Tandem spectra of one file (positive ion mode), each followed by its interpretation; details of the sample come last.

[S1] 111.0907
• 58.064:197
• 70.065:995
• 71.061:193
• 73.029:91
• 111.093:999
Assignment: Composition C6H11N2+; not identified further. Retention 23.8 min.

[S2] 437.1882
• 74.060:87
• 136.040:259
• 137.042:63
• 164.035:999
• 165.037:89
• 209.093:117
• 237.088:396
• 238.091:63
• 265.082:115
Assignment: C21H29N2O8+; most likely C21H28N2O8 as [M+H]+. No structure assigned. Retention 20.3 min.
Possible structures for C21H28N2O8 [M+H]+ (probability): Deisovalerylblastmycin, CCCCC1C(=O)OC(C)C(NC(=O)c2cccc(NC=O)c2O)C(=O)OC(C)C1O, p=0.49 | something else, p=0.51

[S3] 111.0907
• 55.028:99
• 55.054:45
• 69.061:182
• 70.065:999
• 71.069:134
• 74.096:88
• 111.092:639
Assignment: Composition C6H11N2+; not identified further. Retention 23.5 min.

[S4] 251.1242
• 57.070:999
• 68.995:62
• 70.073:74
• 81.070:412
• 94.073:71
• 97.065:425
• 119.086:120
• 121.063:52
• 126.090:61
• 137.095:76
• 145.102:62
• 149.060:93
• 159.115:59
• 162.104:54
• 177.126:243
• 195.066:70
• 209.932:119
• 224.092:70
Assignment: C14H19O4+; most likely C14H18O4 as [M+H]+. No structure assigned. Retention 23.0 min.
Possible structures for C14H18O4 [M+H]+ (probability): 3,6-ditert-butylfuro[3,2-b]furan-2,5-dione, CC(C)(C)C1=C2OC(=O)C(C(C)(C)C)=C2OC1=O, p=0.09 | 1,4-ditert-butylfuro[3,4-c]furan-3,6-dione, CC(C)(C)C1=C2C(=O)OC(C(C)(C)C)=C2C(=O)O1, p=0.07 | C=CC1(C)COC(=O)C12OC(C(C)CC)=CC2=O, p=0.06 | something else, p=0.78

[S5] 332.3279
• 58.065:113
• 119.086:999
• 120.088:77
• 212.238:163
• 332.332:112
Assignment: Composition C23H42N+; not identified further. Retention 23.7 min.

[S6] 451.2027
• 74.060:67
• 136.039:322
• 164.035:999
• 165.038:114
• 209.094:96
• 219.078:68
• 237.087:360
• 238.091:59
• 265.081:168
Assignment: C22H31N2O8+; most likely C22H30N2O8 as [M+H]+. No structure assigned. Likely class: Benzene and substituted derivatives. Retention 21.4 min.
Possible structures for C22H30N2O8 [M+H]+ (probability): Urauchimycin A, CCC(C)CC1C(=O)OC(C)C(NC(=O)c2cccc(NC=O)c2O)C(=O)OC(C)C1O, p=0.16 | Urauchimycin B, CC(C)CCC1C(=O)OC(C)C(NC(=O)c2cccc(NC=O)c2O)C(=O)OC(C)C1O, p=0.11 | Kitamycin C, CCCCCC1C(=O)OC(C)C(NC(=O)c2cccc(NC=O)c2O)C(=O)OC(C)C1O, p=0.07 | something else, p=0.66

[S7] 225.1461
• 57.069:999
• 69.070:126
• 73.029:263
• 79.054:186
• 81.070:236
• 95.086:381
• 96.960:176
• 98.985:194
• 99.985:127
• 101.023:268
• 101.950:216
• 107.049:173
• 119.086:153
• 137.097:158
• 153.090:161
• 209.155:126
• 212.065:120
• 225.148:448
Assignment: Composition C13H21O3+; not identified further. Retention 19.6 min.

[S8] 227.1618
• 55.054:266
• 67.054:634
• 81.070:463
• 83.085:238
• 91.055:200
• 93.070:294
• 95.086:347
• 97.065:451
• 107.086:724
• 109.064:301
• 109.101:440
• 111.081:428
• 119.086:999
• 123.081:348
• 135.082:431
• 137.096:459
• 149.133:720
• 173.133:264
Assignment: Peaks explained: 149.133 C11H17+, 137.096 C9H13O+, 119.086 C9H11+, 107.086 C8H11+, 81.070 C6H9+, 67.054 C5H7+. C13H23O3+; most likely C13H22O3 as [M+H]+. No structure assigned. Retention 19.2 min.

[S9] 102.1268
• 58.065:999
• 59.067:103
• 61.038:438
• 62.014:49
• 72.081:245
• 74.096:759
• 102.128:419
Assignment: Fragments: 74.096 C4H12N+, 58.065 C3H8N+. C6H16N+; most likely C6H15N as [M+H]+. No structure assigned. Retention 22.6 min.
Possible structures for C6H15N [M+H]+ (probability): Triethylamine, CCN(CC)CC, p=0.54 | something else, p=0.46

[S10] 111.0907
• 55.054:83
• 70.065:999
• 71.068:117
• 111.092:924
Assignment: Composition C6H11N2+; not identified further. Retention 23.9 min.

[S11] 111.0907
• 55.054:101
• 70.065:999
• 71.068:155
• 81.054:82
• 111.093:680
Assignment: Composition C6H11N2+; not identified further. Retention 24.0 min.

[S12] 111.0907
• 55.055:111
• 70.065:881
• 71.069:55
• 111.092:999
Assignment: Assigned ions: 70.065 C4H8N+, 55.055 C4H7+. Composition C6H11N2+; not identified further. Retention 24.5 min.

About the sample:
Sample origin: Streptomyces sp.
Preparation in this study: Extracts of broth and mycelium from cultures in medium A and GYM, some with XAD resin; Agilent 6550 Q-TOF LC-MS; data converted to mzXML.
Material: culture broth
Strain: CBMAI 2043
Medium: GYM
Title: Endophytic Streptomyces sp. CBMAI 2043
MassIVE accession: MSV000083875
